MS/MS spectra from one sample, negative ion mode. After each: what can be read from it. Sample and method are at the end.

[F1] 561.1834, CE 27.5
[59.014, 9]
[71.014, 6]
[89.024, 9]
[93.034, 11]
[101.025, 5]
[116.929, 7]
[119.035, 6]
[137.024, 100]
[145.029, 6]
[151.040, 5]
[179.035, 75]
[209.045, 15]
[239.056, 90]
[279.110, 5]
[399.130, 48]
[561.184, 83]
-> C24H33O15-; most likely C24H34O15 as [M-H]-. No structure assigned.
Fragment ions: m/z 59.014 C2H3O2-; m/z 71.014 C3H3O2-; m/z 89.024 C3H5O3-; m/z 93.034 C6H5O-; m/z 101.025 C4H5O3-; m/z 119.035 C4H7O4-; m/z 137.024 C7H5O3-; m/z 145.029 C9H5O2-; m/z 151.040 C8H7O3-; m/z 179.035 C9H7O4-; m/z 209.045 C10H9O5-; m/z 239.056 C11H11O6-; m/z 279.110 C11H19O8-; m/z 399.130 C18H23O10- (loss of C6H10O5); m/z 561.184 C24H33O15- precursor

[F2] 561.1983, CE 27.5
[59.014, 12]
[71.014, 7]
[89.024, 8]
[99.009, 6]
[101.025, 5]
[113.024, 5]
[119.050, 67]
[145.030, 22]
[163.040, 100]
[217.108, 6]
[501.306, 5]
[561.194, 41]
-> C28H33O12-; most likely C28H34O12 as [M-H]-. No structure assigned.
Fragment ions: m/z 59.014 C2H3O2-; m/z 71.014 C3H3O2-; m/z 89.024 C3H5O3-; m/z 99.009 C4H3O3-; m/z 101.025 C4H5O3-; m/z 113.024 C5H5O3-; m/z 119.050 C8H7O-; m/z 145.030 C9H5O2-; m/z 163.040 C9H7O3-; m/z 217.108 C10H17O5-; m/z 561.194 C28H33O12- precursor

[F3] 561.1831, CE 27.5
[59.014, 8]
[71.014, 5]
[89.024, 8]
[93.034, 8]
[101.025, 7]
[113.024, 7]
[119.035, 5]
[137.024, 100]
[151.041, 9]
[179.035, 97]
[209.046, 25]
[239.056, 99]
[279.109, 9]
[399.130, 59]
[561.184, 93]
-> The ion is C24H33O15-.
Fragment ions: m/z 59.014 C2H3O2-; m/z 71.014 C3H3O2-; m/z 89.024 C3H5O3-; m/z 93.034 C6H5O-; m/z 101.025 C4H5O3-; m/z 113.024 C5H5O3-; m/z 119.035 C4H7O4-; m/z 137.024 C7H5O3-; m/z 151.041 C8H7O3-; m/z 179.035 C9H7O4-; m/z 209.046 C10H9O5-; m/z 239.056 C11H11O6-; m/z 279.109 C11H19O8-; m/z 399.130 C18H23O10- (loss of C6H10O5); m/z 561.184 C24H33O15- precursor

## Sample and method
Source given for the study: Coptis chinensis
Instrument: Q Exactive
Dataset: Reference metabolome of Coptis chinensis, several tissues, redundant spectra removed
